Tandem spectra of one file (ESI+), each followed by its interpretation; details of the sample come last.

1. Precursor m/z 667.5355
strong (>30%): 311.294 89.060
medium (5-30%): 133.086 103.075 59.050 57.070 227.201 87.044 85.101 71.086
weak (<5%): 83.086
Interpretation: The ion is C36H75O10+. Eluted at 9.2 min.
Peak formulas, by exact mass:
- 57.070 C4H9+
- 59.050 C3H7O+
- 71.086 C5H11+
- 83.086 C6H11+
- 85.101 C6H13+
- 87.044 C4H7O2+
- 103.075 C5H11O2+
- 227.201 C14H27O2+
- 311.294 C20H39O2+

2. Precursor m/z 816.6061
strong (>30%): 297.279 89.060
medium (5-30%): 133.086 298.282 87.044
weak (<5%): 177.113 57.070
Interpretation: Likely formula C41H82O14 ([M+NH4]+, ion C41H86NO14+). Eluted at 8.4 min.
Structure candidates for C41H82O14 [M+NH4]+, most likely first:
- CCCCCCCCCCCCCCCCC(=O)OCCOCCOCCOCCOCCOCCOCCOCCOCCOCCOCCOCCO (in silico), p=0.19
- something else, p=0.81
Peak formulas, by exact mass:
- 87.044 C4H7O2+
- 89.060 C4H9O2+
- 297.279 C19H37O2+

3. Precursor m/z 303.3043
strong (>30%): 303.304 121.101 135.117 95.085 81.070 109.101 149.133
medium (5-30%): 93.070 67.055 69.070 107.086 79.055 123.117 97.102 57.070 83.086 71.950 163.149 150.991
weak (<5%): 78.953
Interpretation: The ion is C22H39+. May be an in-source fragment. Eluted at 9.1 min.
Peak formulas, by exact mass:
- 57.070 C4H9+
- 67.055 C5H7+
- 69.070 C5H9+
- 79.055 C6H7+
- 81.070 C6H9+
- 83.086 C6H11+
- 93.070 C7H9+
- 95.085 C7H11+
- 97.102 C7H13+
- 107.086 C8H11+
- 109.101 C8H13+
- 121.101 C9H13+
- 123.117 C9H15+
- 135.117 C10H15+
- 149.133 C11H17+
- 163.149 C12H19+
- 303.304 C22H39+ precursor

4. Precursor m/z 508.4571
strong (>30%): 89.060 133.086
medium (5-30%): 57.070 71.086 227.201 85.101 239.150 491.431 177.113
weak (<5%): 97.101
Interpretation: Likely formula C28H58O6 ([M+NH4]+, ion C28H62NO6+). Eluted at 9.3 min.
Structure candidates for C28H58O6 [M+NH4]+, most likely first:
- 2-[2-[2-[2-(2-octadecoxyethoxy)ethoxy]ethoxy]ethoxy]ethanol, CCCCCCCCCCCCCCCCCCOCCOCCOCCOCCOCCO, p=0.49
- something else, p=0.51
Peak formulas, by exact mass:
- 57.070 C4H9+
- 71.086 C5H11+
- 85.101 C6H13+
- 97.101 C7H13+
- 227.201 C14H27O2+
- 239.150 C10H23O6+
- 491.431 C28H59O6+ (loss of NH3)

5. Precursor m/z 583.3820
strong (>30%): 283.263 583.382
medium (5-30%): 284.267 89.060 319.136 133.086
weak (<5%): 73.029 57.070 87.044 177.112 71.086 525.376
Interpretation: Likely formula C30H56O9 ([M+Na]+, ion C30H56NaO9+). Eluted at 8.3 min.
Structure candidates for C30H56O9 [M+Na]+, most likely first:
- CCCCCCCCC=CCCCCCCCC(=O)OCCOCCOCCOCCOCCOCC(=O)O (in silico), p=0.21
- something else, p=0.79
Peak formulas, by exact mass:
- 57.070 C4H9+
- 73.029 C3H5O2+
- 87.044 C4H7O2+
- 89.060 C4H9O2+
- 283.263 C18H35O2+
- 319.136 C12H24NaO8+
- 583.382 C30H56NaO9+ precursor

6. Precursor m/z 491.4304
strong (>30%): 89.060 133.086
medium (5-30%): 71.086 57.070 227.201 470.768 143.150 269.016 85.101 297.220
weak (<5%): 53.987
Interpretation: Likely formula C28H58O6 ([M+H]+, ion C28H59O6+). Eluted at 9.3 min.
Structure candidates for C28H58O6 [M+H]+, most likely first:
- 2-[2-[2-[2-(2-octadecoxyethoxy)ethoxy]ethoxy]ethoxy]ethanol, CCCCCCCCCCCCCCCCCCOCCOCCOCCOCCOCCO, p=0.30
- CCCCCCC(C)CCCCCCCCCCOCCOCCOCCOCCOCCO (in silico), p=0.03
- something else, p=0.67
Peak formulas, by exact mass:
- 57.070 C4H9+
- 71.086 C5H11+
- 85.101 C6H13+
- 227.201 C14H27O2+

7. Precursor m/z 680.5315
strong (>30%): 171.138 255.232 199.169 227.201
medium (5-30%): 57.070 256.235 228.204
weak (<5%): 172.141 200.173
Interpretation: Likely formula C36H70O10 ([M+NH4]+, ion C36H74NO10+). Eluted at 9.3 min.
Structure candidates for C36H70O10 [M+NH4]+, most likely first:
- CCCCCCCCCCCCCC(=O)OCCOCCOCCOCCOCCOCCOCCOC(=O)CCCCCCC (in silico), p=0.20
- something else, p=0.80
Peak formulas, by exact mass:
- 57.070 C4H9+
- 171.138 C10H19O2+
- 199.169 C12H23O2+
- 227.201 C14H27O2+
- 255.232 C16H31O2+

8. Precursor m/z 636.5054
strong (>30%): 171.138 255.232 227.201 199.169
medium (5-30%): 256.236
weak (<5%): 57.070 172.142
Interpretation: Likely formula C34H66O9 ([M+NH4]+, ion C34H70NO9+). Eluted at 9.4 min.
Structure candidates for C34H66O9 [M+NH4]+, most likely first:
- CCCCCCCCCCCCCC(=O)OCCOCCOCCOCCOCCOCCOC(=O)CCCCCCC (in silico), p=0.20
- CCCCCCCCCCCC(=O)OCCOCCOCCOCCOCCOCCOC(=O)CCCCCCCCC, p=0.03
- something else, p=0.77
Peak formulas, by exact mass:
- 171.138 C10H19O2+
- 199.169 C12H23O2+
- 227.201 C14H27O2+
- 255.232 C16H31O2+

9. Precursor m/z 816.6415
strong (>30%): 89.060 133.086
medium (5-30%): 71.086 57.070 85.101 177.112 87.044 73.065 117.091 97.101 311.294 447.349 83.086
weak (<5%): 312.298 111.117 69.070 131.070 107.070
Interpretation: Likely formula C42H86O13 ([M+NH4]+, ion C42H90NO13+). Eluted at 9.1 min.
Structure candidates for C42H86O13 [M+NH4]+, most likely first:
- CCCCCCCCCCCCCCCCCCOCCOCCOCCOCCOCCOCCOCCOCCOCCOCCOCCOCCO, p=0.49
- something else, p=0.51
Peak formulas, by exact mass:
- 57.070 C4H9+
- 69.070 C5H9+
- 71.086 C5H11+
- 73.065 C4H9O+
- 83.086 C6H11+
- 85.101 C6H13+
- 87.044 C4H7O2+
- 89.060 C4H9O2+
- 97.101 C7H13+
- 111.117 C8H15+
- 117.091 C6H13O2+
- 311.294 C20H39O2+
- 447.349 C28H47O4+

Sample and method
Acquired on: Q Exactive
Method: C18 RP-UHPLC Q Exactive positive
Run type: blank
Dataset: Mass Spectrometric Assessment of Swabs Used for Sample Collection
